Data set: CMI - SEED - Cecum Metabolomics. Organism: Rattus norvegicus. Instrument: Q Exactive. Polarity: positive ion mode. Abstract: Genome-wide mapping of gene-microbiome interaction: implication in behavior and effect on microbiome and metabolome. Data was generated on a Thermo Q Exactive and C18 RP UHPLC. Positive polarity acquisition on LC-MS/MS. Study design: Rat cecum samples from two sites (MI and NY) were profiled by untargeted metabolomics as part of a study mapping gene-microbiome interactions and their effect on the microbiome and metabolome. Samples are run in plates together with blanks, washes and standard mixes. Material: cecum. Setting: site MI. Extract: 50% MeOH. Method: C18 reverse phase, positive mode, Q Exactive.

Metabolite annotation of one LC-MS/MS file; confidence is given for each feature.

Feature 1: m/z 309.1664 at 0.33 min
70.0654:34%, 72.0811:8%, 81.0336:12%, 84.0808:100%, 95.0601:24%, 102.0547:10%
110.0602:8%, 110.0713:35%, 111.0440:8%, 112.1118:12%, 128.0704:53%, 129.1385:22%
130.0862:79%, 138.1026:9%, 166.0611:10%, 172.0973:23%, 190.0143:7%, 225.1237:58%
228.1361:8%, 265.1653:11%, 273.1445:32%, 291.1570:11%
C12H25N2O7+; most likely C12H24N2O7 as [M+H]+. No structure assigned. (p = 0.97).
Possible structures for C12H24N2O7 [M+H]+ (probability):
- fructosyl-lysine, NC(CCCCNCC(=O)C(O)C(O)C(O)CO)C(=O)O 0.28
- NCCCCC(NCC(=O)C(O)C(O)C(O)CO)C(=O)O 0.08
- NCCCCC(NCC1(O)OC(CO)C(O)C1O)C(=O)O 0.07
- e-Fructoselysine, NC(CCCCNCC1(O)OC(CO)C(O)C1O)C(=O)O 0.05
- Glucoselysine, NC(CCCCNC1C(O)OC(CO)C(O)C1O)C(=O)O 0.03
- none of these 0.49
Peak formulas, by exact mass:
- 70.0654 = C4H8N+
- 72.0811 = C4H10N+
- 81.0336 = C5H5O+
- 84.0808 = C5H10N+
- 95.0601 = C5H7N2+
- 102.0547 = C4H8NO2+
- 110.0602 = C6H8NO+
- 111.0440 = C6H7O2+
- 112.1118 = C7H14N+
- 128.0704 = C6H10NO2+
- 129.1385 = C7H17N2+
- 130.0862 = C6H12NO2+
- 172.0973 = C8H14NO3+
- 225.1237 = C11H17N2O3+ (CH8O4 lost)
- 273.1445 = C12H21N2O5+ (2 H2O lost)

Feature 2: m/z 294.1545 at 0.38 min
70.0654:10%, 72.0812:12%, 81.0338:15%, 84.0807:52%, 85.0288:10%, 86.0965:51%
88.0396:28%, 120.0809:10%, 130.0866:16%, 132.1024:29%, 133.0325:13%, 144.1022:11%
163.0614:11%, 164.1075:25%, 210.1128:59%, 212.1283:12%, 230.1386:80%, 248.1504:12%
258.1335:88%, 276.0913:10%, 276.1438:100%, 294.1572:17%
[M+H]+ of C12H23NO7; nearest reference CC(C)(C)C(N)C(=O)OCC(=O)C(O)C(O)C(O)CO, or a close isomer.
Peak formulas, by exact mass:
- 84.0807 = C5H10N+
- 85.0288 = C4H5O2+
- 86.0965 = C5H12N+
- 132.1024 = C6H14NO2+
- 144.1022 = C7H14NO2+
- 164.1075 = C10H14NO+
- 210.1128 = C11H16NO3+ (CH8O4 lost)
- 212.1283 = C11H18NO3+ (CH6O4 lost)
- 230.1386 = C11H20NO4+ (CH2O2 + H2O lost)
- 258.1335 = C12H20NO5+ (2 H2O lost)
- 276.1438 = C12H22NO6+ (H2O lost)
- 294.1572 = C12H24NO7+ precursor

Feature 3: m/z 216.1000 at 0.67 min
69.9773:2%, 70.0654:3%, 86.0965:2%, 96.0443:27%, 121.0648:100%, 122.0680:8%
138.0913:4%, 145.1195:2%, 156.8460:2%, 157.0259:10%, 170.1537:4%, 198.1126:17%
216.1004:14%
Composition C11H15NNaO2+; not identified further. Another ion of the same compound would help confirm this. (p = 0.95).
Peak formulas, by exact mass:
- 96.0443 = C5H6NO+
- 121.0648 = C8H9O+ (C3H6NNaO lost)
- 157.0259 = C8H6NaO2+ (C3H9N lost)
- 216.1004 = C11H15NNaO2+ precursor

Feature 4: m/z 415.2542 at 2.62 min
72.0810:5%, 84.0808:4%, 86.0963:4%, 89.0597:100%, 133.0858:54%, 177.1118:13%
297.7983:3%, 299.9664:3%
Best structure, with high confidence: Nonaethylene glycol, OCCOCCOCCOCCOCCOCCOCCOCCOCCO (C18H38O10, [M+H]+). Likely class: Organooxygen compounds. (p = 0.91).
Possible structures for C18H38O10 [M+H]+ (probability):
- Nonaethylene glycol, OCCOCCOCCOCCOCCOCCOCCOCCOCCO 0.91
- none of these 0.09
Peak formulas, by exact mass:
- 89.0597 = C4H9O2+ (piece *CCOCCO)
- 133.0858 = C6H13O3+ (piece *CCOCCOCCO)
- 177.1118 = C8H17O4+ (piece *CCOCCOCCOCCO)

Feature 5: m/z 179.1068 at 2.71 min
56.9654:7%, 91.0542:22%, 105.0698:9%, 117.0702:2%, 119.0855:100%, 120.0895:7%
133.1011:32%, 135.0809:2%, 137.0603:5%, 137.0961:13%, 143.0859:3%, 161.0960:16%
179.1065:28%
Composition C11H15O2+; not identified further. (p = 1.00).
Peak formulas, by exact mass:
- 91.0542 = C7H7+ (C4H8O2 lost)
- 105.0698 = C8H9+ (C3H6O2 lost)
- 119.0855 = C9H11+ (C2H4O2 lost)
- 133.1011 = C10H13+ (CH2O2 lost)
- 137.0603 = C8H9O2+ (C3H6 lost)
- 137.0961 = C9H13O+ (C2H2O lost)
- 161.0960 = C11H13O+ (H2O lost)
- 179.1065 = C11H15O2+ precursor

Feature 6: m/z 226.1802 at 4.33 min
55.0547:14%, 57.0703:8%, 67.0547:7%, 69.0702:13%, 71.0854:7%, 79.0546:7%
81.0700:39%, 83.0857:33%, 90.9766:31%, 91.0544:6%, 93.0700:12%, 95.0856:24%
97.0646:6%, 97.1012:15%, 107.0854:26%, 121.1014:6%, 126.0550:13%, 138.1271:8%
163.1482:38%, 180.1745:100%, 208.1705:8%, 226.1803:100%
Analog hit: FA 13:1;O2 | [M+H-H2O]+ | delta -0.9840 | +HN -O. (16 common, 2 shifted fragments) That gives C13H24NO2+. Suggests O replaced by NH (such as acid to amide). The link is tentative.
Peak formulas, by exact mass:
- 55.0547 = C4H7+
- 57.0703 = C4H9+
- 67.0547 = C5H7+
- 69.0702 = C5H9+
- 71.0854 = C5H11+
- 79.0546 = C6H7+
- 81.0700 = C6H9+
- 83.0857 = C6H11+
- 93.0700 = C7H9+
- 95.0856 = C7H11+
- 97.0646 = C6H9O+
- 97.1012 = C7H13+
- 107.0854 = C8H11+
- 121.1014 = C9H13+
- 138.1271 = C9H16N+ (C4H8O2 lost)
- 163.1482 = C12H19+ (CH5NO2 lost)
- 180.1745 = C12H22N+ (CH2O2 lost)
- 226.1803 = C13H24NO2+ precursor

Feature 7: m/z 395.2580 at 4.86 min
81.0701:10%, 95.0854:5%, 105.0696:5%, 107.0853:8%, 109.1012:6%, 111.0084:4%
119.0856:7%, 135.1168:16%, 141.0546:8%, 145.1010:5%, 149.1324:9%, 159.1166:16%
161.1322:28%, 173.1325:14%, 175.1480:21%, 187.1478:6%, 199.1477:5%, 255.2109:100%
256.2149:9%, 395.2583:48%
Tentative composition C26H35O3+. Another ion of the same compound would help confirm this. (p = 0.85).
Peak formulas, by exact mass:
- 81.0701 = C6H9+
- 95.0854 = C7H11+
- 105.0696 = C8H9+
- 107.0853 = C8H11+
- 109.1012 = C8H13+
- 111.0084 = C5H3O3+
- 119.0856 = C9H11+
- 135.1168 = C10H15+
- 141.0546 = C7H9O3+
- 145.1010 = C11H13+
- 149.1324 = C11H17+
- 159.1166 = C12H15+
- 161.1322 = C12H17+
- 173.1325 = C13H17+
- 175.1480 = C13H19+
- 187.1478 = C14H19+
- 199.1477 = C15H19+
- 255.2109 = C19H27+
- 395.2583 = C26H35O3+ precursor
